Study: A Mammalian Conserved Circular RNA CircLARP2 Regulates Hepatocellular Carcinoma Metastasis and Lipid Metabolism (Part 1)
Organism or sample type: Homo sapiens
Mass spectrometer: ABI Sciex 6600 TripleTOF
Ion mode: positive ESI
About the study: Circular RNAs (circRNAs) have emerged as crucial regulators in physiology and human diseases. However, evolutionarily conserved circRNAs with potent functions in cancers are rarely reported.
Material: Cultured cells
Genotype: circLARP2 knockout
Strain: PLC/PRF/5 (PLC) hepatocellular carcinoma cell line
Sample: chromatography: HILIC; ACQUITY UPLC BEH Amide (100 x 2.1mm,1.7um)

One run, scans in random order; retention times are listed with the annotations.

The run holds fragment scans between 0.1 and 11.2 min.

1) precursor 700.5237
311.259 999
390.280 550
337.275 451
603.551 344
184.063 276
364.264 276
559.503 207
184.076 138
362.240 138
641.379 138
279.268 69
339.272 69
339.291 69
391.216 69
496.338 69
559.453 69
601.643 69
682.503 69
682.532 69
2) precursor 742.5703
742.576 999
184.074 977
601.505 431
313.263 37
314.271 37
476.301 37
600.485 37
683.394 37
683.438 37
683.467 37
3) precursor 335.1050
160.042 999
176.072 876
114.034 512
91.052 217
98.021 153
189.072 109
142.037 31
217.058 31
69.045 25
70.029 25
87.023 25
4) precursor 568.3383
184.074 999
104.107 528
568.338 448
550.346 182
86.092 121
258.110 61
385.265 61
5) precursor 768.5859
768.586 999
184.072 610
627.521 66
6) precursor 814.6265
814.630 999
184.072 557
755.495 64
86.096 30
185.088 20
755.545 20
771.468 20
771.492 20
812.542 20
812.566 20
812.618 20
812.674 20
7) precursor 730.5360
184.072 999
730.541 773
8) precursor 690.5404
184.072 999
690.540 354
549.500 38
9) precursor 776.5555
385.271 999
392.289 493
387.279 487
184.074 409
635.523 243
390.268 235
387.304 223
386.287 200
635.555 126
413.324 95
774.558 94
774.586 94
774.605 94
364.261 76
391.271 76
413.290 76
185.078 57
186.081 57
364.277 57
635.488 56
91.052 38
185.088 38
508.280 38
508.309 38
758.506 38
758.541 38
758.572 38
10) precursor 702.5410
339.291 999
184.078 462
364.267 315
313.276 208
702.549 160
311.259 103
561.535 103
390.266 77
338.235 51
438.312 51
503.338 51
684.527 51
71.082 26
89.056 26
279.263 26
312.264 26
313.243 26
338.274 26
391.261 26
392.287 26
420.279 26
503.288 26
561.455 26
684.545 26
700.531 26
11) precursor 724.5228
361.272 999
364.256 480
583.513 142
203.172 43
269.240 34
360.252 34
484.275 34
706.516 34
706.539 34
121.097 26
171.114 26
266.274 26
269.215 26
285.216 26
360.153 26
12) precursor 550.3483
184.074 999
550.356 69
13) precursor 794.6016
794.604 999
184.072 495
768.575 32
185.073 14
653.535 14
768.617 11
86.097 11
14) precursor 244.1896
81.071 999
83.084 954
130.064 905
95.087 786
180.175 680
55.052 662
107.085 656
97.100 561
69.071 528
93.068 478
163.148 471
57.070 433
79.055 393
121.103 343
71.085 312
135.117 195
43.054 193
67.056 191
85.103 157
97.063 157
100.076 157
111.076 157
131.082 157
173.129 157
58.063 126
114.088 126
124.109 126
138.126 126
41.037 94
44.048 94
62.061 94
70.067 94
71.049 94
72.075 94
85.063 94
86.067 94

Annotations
1 (700.5237): Ion formula C39H75NO7P+; adduct and structure open. Estimated probability 0.99. tR 2.4 min.
Peaks:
184.076 = C12H10NO+
279.268 = C19H35O+
311.259 = C19H35O3+
337.275 = C21H37O3+
339.291 = C21H39O3+
364.264 = C25H34NO+
496.338 = C24H51NO7P+
2 (742.5703): Lipid: PC O-34:3 (C42H80NO7P, [M+H]+). tR 1.9 min.
3 (335.1050): C16H18N2O4S, seen as [M+H]+. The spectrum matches Penicillin G, S1C2C(N=C(O)Cc3ccccc3)C(=O)N2C(C(=O)O)C1(C)C (MSI level 2). tR 2.2 min.
Peaks:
69.045 = C3H5N2+
160.042 = C6H10NO2S+
189.072 = C12H13S+
4 (568.3383): Lipid: LPC 22:6 (C30H50NO7P, [M+H]+). tR 2.3 min.
Peaks:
104.107 = C5H14NO+
568.338 = C30H51NO7P+ precursor
5 (768.5859): Level 3: PC O-36:4 | C44H82NO7P | [M+H]+. tR 2.3 min.
Peaks:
184.072 = C5H15NO4P+
768.586 = C44H83NO7P+ precursor
6 (814.6265): phosphatidylcholine; PC 38:2; C46H88NO8P; [M+H]+. tR 1.9 min.
Peaks:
86.096 = C5H12N+
184.072 = C5H15NO4P+
814.630 = C46H89NO8P+ precursor
7 (730.5360): Ion formula C40H77NO8P+; adduct and structure open. tR 2.4 min.
Peaks:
184.072 = C5H15NO4P+
730.541 = C40H77NO8P+ precursor
8 (690.5404): Level 3: PC O-30:1 | C38H76NO7P | [M+H]+. tR 2.4 min.
Peaks:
184.072 = C5H15NO4P+
690.540 = C38H77NO7P+ precursor
9 (776.5555): Ion formula C45H79NO7P+; adduct and structure open. tR 2.4 min.
Peaks:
392.289 = C20H43NO4P+
10 (702.5410): Ion formula C39H77NO7P+; adduct and structure open. tR 2.4 min.
Peaks:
311.259 = C19H35O3+
339.291 = C21H39O3+
561.535 = C34H74O3P+
684.527 = C39H75NO6P+ (H2O lost)
702.549 = C39H77NO7P+ precursor
11 (724.5228): Ion formula C41H75NO7P+; adduct and structure open. Estimated probability 1.00. tR 2.4 min.
Peaks:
361.272 = C23H37O3+
12 (550.3483): Ion formula C27H53NO8P+; adduct and structure open. tR 2.7 min.
Ranked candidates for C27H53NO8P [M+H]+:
CCCCCCCCC=CCCCCCCCC(=O)OC(COC=O)COP(=O)(O)OCC[N+](C)(C)C 0.07
CCCCCCCCC=CCCCCCCCC(=O)OCC(COP(=O)(O)OCC[N+](C)(C)C)OC=O 0.06
none of these 0.87
13 (794.6016): Level 3: PC O-38:5 | C46H84NO7P | [M+H]+. tR 2.3 min.
Peaks:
184.072 = C5H15NO4P+
794.604 = C46H85NO7P+ precursor
14 (244.1896): Ion C13H26NO3+, likely [M+H]+ of C13H25NO3; structure open. Estimated probability 0.97. tR 1.9 min.
Peaks:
41.037 = C3H5+
43.054 = C3H7+
57.070 = C4H9+
62.061 = C2H8NO+
69.071 = C5H9+
71.049 = C4H7O+
71.085 = C5H11+
79.055 = C6H7+
81.071 = C6H9+
95.087 = C7H11+
97.100 = C7H13+
100.076 = C5H10NO+
107.085 = C8H11+
135.117 = C10H15+
163.148 = C12H19+ (CH7NO3 lost)
180.175 = C12H22N+ (CH2O2 + H2O lost)
Ranked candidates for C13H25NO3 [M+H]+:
13-amino-13-oxotridecanoic acid, NC(=O)CCCCCCCCCCCC(=O)O (in silico) 0.17
none of these 0.83
